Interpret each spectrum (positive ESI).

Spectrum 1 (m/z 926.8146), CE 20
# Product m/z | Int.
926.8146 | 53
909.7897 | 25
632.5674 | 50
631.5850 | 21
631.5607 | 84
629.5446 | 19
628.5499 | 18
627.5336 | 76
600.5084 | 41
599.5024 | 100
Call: Composition C59H108NO6+; not identified further. Class: Glycerolipids. tR 8.8 min.
Peaks:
599.5024 C39H67O4+
627.5336 C41H71O4+
628.5499 C37H74NO6+
629.5446 C41H73O4+
631.5607 C41H75O4+
631.5850 C38H79O6+
632.5674 C40H74NO4+
909.7897 C59H105O6+ loss of NH3
926.8146 C59H108NO6+ precursor

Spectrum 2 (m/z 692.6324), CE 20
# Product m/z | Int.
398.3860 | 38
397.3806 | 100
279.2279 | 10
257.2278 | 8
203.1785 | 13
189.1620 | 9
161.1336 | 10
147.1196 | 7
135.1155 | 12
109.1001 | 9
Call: Ion C47H82NO2+, likely [M+NH4]+ of C47H78O2; structure open. Class: Steroids and steroid derivatives. tR 8.9 min.
Peaks:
109.1001 C8H13+
161.1336 C12H17+
189.1620 C14H21+
203.1785 C15H23+
257.2278 C19H29+
397.3806 C29H49+
Ranked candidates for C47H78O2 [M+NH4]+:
CCCCCC=CCC=CCC=CCCCCC(=O)OC1CCC2(C)C(=CCC3C2CCC2(C)C(C(C)CCC(CC)C(C)C)CCC32)C1: 0.46
none of these: 0.54

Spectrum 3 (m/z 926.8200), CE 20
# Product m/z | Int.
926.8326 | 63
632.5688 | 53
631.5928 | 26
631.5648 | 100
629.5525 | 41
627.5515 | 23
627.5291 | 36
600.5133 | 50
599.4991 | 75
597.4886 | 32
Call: triacylglycerol; TG 56:5; C59H104O6; [M+NH4]+. Sum composition; the individual chains are not resolved. tR 8.8 min.
Peaks:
597.4886 C39H65O4+
599.4991 C39H67O4+
627.5291 C41H71O4+
627.5515 C38H75O6+
629.5525 C41H73O4+
631.5648 C41H75O4+
631.5928 C38H79O6+

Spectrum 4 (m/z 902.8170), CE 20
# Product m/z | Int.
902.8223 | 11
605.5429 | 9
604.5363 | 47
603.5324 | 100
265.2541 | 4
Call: Composition C57H108NO6+; not identified further. Class: Glycerolipids. tR 8.9 min.
Peaks:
265.2541 C18H33O+
603.5324 C39H71O4+
902.8223 C57H108NO6+ precursor

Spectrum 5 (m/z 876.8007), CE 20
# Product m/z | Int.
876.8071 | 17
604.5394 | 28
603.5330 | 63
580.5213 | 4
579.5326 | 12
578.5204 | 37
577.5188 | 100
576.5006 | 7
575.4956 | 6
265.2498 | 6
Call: Composition C55H106NO6+; not identified further. Class: Glycerolipids. tR 8.9 min.
Peaks:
265.2498 C18H33O+
576.5006 C36H66NO4+
577.5188 C37H69O4+
579.5326 C37H71O4+
603.5330 C39H71O4+
876.8071 C55H106NO6+ precursor

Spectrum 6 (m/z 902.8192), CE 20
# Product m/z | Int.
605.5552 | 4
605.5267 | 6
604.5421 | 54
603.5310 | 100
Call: Lipid: TG 54:3 (C57H104O6, [M+NH4]+). Sum composition; the individual chains are not resolved. tR 8.9 min.
Peaks:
603.5310 C39H71O4+
605.5552 C39H73O4+

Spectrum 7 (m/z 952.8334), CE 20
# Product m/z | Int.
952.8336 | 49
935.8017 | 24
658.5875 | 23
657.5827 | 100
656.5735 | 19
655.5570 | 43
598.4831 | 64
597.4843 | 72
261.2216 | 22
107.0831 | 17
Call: Composition C61H110NO6+; not identified further. Class: Glycerolipids. tR 8.9 min.
Peaks:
261.2216 C18H29O+
597.4843 C39H65O4+
598.4831 C38H64NO4+
657.5827 C43H77O4+
935.8017 C61H107O6+ loss of NH3
952.8336 C61H110NO6+ precursor

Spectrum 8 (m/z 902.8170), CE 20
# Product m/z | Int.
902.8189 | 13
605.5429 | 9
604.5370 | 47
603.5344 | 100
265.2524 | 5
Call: Lipid: TG 54:3 (C57H104O6, [M+NH4]+). tR 8.9 min.
Peaks:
265.2524 C18H33O+
603.5344 C39H71O4+
902.8189 C57H108NO6+ precursor

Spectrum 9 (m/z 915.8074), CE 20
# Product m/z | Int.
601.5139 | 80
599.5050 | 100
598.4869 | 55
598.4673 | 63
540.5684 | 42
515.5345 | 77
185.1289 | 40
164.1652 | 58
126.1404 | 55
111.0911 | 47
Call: Composition C57H107N2O6+; not identified further. This ion alone may not settle the call. tR 8.6 min.
Peaks:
111.0911 C6H11N2+
185.1289 C9H17N2O2+
515.5345 C35H67N2+
540.5684 C35H74NO2+

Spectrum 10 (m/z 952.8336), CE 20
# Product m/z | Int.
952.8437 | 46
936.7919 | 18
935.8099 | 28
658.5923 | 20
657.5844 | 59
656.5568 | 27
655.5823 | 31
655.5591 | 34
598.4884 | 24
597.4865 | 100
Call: Composition C61H110NO6+; not identified further. Class: Glycerolipids. tR 8.8 min.
Peaks:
597.4865 C39H65O4+
655.5591 C43H75O4+
655.5823 C40H79O6+
656.5568 C42H74NO4+
657.5844 C43H77O4+
658.5923 C39H80NO6+
935.8099 C61H107O6+ loss of NH3
936.7919 C60H106NO6+ loss of CH4
952.8437 C61H110NO6+ precursor

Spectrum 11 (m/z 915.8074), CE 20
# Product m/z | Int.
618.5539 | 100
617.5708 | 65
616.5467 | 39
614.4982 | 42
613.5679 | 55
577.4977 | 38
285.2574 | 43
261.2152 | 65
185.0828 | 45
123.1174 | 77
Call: Composition C57H107N2O6+; not identified further. This ion alone may not settle the call. tR 8.6 min.
Peaks:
123.1174 C9H15+
261.2152 C13H29N2O3+
285.2574 C21H33+
577.4977 C35H65N2O4+
613.5679 C40H73N2O2+
616.5467 C36H74NO6+
617.5708 C37H77O6+

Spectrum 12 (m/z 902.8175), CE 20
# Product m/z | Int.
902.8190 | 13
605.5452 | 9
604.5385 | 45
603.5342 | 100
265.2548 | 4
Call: Level 3: TG 54:3 | C57H104O6 | [M+NH4]+. tR 8.9 min.
Peaks:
265.2548 C18H33O+
603.5342 C39H71O4+
605.5452 C39H73O4+
902.8190 C57H108NO6+ precursor

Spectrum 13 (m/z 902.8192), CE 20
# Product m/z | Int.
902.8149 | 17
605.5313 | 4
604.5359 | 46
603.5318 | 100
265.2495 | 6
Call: Composition C57H108NO6+; not identified further. Class: Glycerolipids. tR 8.9 min.
Peaks:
603.5318 C39H71O4+
902.8149 C57H108NO6+ precursor

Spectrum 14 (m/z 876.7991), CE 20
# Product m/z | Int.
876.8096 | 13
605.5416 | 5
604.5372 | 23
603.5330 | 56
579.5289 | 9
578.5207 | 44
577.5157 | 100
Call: Level 3: TG 52:2 | C55H102O6 | [M+NH4]+. Only the total of carbons and double bonds is known. tR 8.9 min.
Peaks:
577.5157 C37H69O4+
579.5289 C37H71O4+
603.5330 C39H71O4+
876.8096 C55H106NO6+ precursor

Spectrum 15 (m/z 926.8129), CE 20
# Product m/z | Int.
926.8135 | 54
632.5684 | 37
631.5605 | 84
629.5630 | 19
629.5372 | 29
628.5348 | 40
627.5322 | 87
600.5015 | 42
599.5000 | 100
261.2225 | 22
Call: Composition C59H108NO6+; not identified further. Class: Glycerolipids. tR 8.7 min.
Peaks:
261.2225 C18H29O+
599.5000 C39H67O4+
627.5322 C41H71O4+
631.5605 C41H75O4+
926.8135 C59H108NO6+ precursor

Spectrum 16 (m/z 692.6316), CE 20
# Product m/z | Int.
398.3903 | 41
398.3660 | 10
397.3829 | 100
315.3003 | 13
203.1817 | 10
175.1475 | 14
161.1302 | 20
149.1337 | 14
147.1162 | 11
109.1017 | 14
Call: Ion C47H82NO2+, likely [M+NH4]+ of C47H78O2; structure open. Class: Steroids and steroid derivatives. tR 8.9 min.
Peaks:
109.1017 C8H13+
147.1162 C11H15+
149.1337 C11H17+
175.1475 C13H19+
397.3829 C29H49+
Ranked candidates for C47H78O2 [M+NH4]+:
CCCCCC=CCC=CCC=CCCCCC(=O)OC1CCC2(C)C(=CCC3C2CCC2(C)C(C(C)CCC(CC)C(C)C)CCC32)C1: 0.46
none of these: 0.54

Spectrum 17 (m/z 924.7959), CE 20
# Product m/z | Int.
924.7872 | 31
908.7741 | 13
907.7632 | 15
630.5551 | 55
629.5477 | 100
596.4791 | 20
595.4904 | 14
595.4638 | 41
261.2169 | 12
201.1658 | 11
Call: Composition C59H106NO6+; not identified further. Class: Glycerolipids. tR 8.6 min.
Peaks:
201.1658 C15H21+
595.4904 C36H67O6+
629.5477 C41H73O4+
908.7741 C58H102NO6+ loss of CH4

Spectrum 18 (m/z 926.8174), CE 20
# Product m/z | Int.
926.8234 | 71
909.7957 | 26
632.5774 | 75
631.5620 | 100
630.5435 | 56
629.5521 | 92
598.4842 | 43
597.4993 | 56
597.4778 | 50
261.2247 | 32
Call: Composition C59H108NO6+; not identified further. Class: Glycerolipids. tR 8.9 min.
Peaks:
598.4842 C38H64NO4+
629.5521 C41H73O4+
630.5435 C40H72NO4+
631.5620 C41H75O4+
632.5774 C37H78NO6+
909.7957 C59H105O6+ loss of NH3
926.8234 C59H108NO6+ precursor

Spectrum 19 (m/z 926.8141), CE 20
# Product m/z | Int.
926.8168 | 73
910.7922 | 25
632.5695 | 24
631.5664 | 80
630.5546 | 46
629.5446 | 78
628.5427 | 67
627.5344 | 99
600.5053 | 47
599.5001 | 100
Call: Composition C59H108NO6+; not identified further. Class: Glycerolipids. tR 8.7 min.
Peaks:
599.5001 C39H67O4+
627.5344 C41H71O4+
629.5446 C41H73O4+
631.5664 C41H75O4+
910.7922 C58H104NO6+ loss of CH4
926.8168 C59H108NO6+ precursor

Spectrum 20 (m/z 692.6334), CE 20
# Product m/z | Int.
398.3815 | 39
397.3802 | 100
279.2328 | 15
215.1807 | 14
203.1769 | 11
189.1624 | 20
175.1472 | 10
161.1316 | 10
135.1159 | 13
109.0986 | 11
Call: Composition C47H82NO2+; not identified further. Class: Steroids and steroid derivatives. tR 8.8 min.
Peaks:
161.1316 C12H17+
175.1472 C13H19+
189.1624 C14H21+
215.1807 C16H23+
279.2328 C18H31O2+
397.3802 C29H49+

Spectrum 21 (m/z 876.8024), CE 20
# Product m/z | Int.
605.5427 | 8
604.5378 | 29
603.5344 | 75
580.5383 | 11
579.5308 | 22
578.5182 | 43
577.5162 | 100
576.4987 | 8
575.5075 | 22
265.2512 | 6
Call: Composition C55H106NO6+; not identified further. Class: Glycerolipids. tR 8.9 min.
Peaks:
265.2512 C18H33O+
575.5075 C37H67O4+
576.4987 C36H66NO4+
577.5162 C37H69O4+
579.5308 C37H71O4+
603.5344 C39H71O4+

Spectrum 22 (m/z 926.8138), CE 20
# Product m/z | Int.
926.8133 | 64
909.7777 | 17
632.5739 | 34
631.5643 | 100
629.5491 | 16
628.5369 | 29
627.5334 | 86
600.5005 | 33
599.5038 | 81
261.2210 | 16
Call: Composition C59H108NO6+; not identified further. Class: Glycerolipids. tR 8.8 min.
Peaks:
261.2210 C18H29O+
599.5038 C39H67O4+
600.5005 C38H66NO4+
627.5334 C41H71O4+
629.5491 C41H73O4+
631.5643 C41H75O4+
926.8133 C59H108NO6+ precursor

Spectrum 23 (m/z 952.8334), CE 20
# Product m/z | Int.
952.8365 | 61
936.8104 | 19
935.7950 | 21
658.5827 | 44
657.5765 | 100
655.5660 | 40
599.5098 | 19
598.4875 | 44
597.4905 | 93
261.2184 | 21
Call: Composition C61H110NO6+; not identified further. Class: Glycerolipids. tR 8.9 min.
Peaks:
597.4905 C39H65O4+
598.4875 C38H64NO4+
655.5660 C43H75O4+
657.5765 C43H77O4+
936.8104 C60H106NO6+ loss of CH4
952.8365 C61H110NO6+ precursor

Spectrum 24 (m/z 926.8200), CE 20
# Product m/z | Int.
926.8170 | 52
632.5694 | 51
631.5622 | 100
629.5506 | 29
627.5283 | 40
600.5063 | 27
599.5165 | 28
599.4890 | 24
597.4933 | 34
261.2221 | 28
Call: Composition C59H108NO6+; not identified further. Class: Glycerolipids. tR 8.8 min.
Peaks:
261.2221 C18H29O+
597.4933 C39H65O4+
627.5283 C41H71O4+
629.5506 C41H73O4+
631.5622 C41H75O4+
926.8170 C59H108NO6+ precursor

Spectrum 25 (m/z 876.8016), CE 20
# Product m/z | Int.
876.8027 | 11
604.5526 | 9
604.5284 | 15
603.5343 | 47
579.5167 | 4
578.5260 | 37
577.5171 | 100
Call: triacylglycerol; TG 52:2; C55H102O6; [M+NH4]+. Sum composition; the individual chains are not resolved. tR 8.8 min.
Peaks:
577.5171 C37H69O4+
603.5343 C39H71O4+
604.5284 C38H70NO4+
604.5526 C35H74NO6+
876.8027 C55H106NO6+ precursor

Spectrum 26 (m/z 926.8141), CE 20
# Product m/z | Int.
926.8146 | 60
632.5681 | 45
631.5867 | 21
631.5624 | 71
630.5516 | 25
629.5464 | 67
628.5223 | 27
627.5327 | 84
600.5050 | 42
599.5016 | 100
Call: Composition C59H108NO6+; not identified further. Class: Glycerolipids. tR 8.7 min.
Peaks:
599.5016 C39H67O4+
627.5327 C41H71O4+
629.5464 C41H73O4+
631.5624 C41H75O4+
631.5867 C38H79O6+
926.8146 C59H108NO6+ precursor

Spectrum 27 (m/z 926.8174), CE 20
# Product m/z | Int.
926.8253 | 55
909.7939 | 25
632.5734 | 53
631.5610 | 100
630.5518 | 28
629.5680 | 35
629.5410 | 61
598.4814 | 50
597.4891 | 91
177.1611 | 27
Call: Composition C59H108NO6+; not identified further. Class: Glycerolipids. tR 8.8 min.
Peaks:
597.4891 C39H65O4+
598.4814 C38H64NO4+
629.5680 C38H77O6+
630.5518 C40H72NO4+
631.5610 C41H75O4+
909.7939 C59H105O6+ loss of NH3
926.8253 C59H108NO6+ precursor

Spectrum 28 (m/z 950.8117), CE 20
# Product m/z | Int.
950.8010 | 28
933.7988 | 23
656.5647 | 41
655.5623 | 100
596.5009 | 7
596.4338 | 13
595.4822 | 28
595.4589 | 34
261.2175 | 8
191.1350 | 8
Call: Composition C61H108NO6+; not identified further. Class: Glycerolipids. tR 8.6 min.
Peaks:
596.4338 C37H58NO5+
596.5009 C39H66NO3+
655.5623 C43H75O4+
933.7988 C61H105O6+ loss of NH3

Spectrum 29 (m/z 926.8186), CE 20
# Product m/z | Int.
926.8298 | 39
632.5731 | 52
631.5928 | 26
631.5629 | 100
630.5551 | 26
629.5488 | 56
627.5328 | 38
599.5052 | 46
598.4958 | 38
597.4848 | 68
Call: [M+NH4]+ of TG 56:5, C59H104O6 (rule-based lipid annotation). Sum composition; the individual chains are not resolved. tR 8.8 min.
Peaks:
597.4848 C39H65O4+
599.5052 C39H67O4+
627.5328 C41H71O4+
629.5488 C41H73O4+
631.5629 C41H75O4+
631.5928 C38H79O6+

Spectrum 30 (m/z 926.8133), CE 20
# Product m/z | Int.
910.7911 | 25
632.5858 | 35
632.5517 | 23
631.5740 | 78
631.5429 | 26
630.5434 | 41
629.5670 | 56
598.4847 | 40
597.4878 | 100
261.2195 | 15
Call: Composition C59H108NO6+; not identified further. Class: Glycerolipids. tR 8.9 min.
Peaks:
261.2195 C18H29O+
597.4878 C39H65O4+
598.4847 C38H64NO4+
629.5670 C38H77O6+
630.5434 C40H72NO4+
632.5858 C37H78NO6+
910.7911 C58H104NO6+ loss of CH4

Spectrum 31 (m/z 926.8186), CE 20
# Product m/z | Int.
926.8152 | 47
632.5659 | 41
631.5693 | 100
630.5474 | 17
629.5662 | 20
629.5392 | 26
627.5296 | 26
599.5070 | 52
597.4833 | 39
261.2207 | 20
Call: Composition C59H108NO6+; not identified further. Class: Glycerolipids. tR 8.8 min.
Peaks:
261.2207 C18H29O+
597.4833 C39H65O4+
599.5070 C39H67O4+
627.5296 C41H71O4+
629.5662 C38H77O6+
630.5474 C40H72NO4+
631.5693 C41H75O4+
632.5659 C40H74NO4+
926.8152 C59H108NO6+ precursor

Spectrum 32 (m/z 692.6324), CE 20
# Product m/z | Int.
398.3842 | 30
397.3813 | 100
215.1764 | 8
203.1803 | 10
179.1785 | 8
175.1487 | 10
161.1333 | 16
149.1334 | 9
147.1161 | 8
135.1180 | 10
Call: Ion C47H82NO2+, likely [M+NH4]+ of C47H78O2; structure open. Class: Steroids and steroid derivatives. tR 8.9 min.
Peaks:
147.1161 C11H15+
149.1334 C11H17+
161.1333 C12H17+
175.1487 C13H19+
179.1785 C13H23+
203.1803 C15H23+
397.3813 C29H49+
Ranked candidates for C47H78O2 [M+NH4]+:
CCCCCC=CCC=CCC=CCCCCC(=O)OC1CCC2(C)C(=CCC3C2CCC2(C)C(C(C)CCC(CC)C(C)C)CCC32)C1: 0.46
none of these: 0.54

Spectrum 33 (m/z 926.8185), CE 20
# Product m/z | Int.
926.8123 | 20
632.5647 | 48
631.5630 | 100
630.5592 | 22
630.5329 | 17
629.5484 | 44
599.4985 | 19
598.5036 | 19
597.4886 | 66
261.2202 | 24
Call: Composition C59H108NO6+; not identified further. Class: Glycerolipids. tR 8.8 min.
Peaks:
261.2202 C18H29O+
597.4886 C39H65O4+
598.5036 C35H68NO6+
599.4985 C39H67O4+
629.5484 C41H73O4+
631.5630 C41H75O4+
926.8123 C59H108NO6+ precursor

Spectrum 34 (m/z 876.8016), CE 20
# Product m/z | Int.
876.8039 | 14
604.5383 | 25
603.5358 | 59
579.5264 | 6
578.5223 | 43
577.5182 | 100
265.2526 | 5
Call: triacylglycerol; TG 52:2; C55H102O6; [M+NH4]+. Sum composition; the individual chains are not resolved. tR 8.9 min.
Peaks:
265.2526 C18H33O+
577.5182 C37H69O4+
603.5358 C39H71O4+
876.8039 C55H106NO6+ precursor

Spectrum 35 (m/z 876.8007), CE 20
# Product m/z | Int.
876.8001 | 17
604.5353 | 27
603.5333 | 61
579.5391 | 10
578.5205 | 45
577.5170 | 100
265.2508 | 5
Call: Composition C55H106NO6+; not identified further. Class: Glycerolipids. tR 8.9 min.
Peaks:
265.2508 C18H33O+
577.5170 C37H69O4+
579.5391 C37H71O4+
603.5333 C39H71O4+
876.8001 C55H106NO6+ precursor

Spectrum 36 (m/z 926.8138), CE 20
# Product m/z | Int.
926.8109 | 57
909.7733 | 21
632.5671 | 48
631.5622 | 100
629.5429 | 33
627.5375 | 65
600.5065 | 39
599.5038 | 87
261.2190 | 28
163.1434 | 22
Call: Composition C59H108NO6+; not identified further. Class: Glycerolipids. tR 8.8 min.
Peaks:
261.2190 C18H29O+
599.5038 C39H67O4+
627.5375 C41H71O4+
631.5622 C41H75O4+
926.8109 C59H108NO6+ precursor

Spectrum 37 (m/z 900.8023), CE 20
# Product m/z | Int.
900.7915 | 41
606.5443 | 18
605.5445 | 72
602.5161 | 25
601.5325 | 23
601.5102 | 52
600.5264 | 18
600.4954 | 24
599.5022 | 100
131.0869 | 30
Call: Composition C57H106NO6+; not identified further. Class: Glycerolipids. tR 8.8 min.
Peaks:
131.0869 C10H11+
599.5022 C39H67O4+
600.4954 C38H66NO4+
605.5445 C39H73O4+
606.5443 C38H72NO4+
900.7915 C57H106NO6+ precursor

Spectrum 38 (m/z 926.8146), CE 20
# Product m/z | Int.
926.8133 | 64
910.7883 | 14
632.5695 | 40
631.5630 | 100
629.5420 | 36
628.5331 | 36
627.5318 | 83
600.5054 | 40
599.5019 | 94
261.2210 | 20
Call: Composition C59H108NO6+; not identified further. Class: Glycerolipids. tR 8.7 min.
Peaks:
261.2210 C18H29O+
599.5019 C39H67O4+
627.5318 C41H71O4+
631.5630 C41H75O4+
910.7883 C58H104NO6+ loss of CH4
926.8133 C59H108NO6+ precursor

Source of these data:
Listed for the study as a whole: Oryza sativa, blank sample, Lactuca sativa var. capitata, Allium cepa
Mass spectrometer: Waters Xevo G2 Q-Tof
Run details: tissue: fruit storage parenchyma(fruit flesh); organism: Actinidia deliciosa
Project: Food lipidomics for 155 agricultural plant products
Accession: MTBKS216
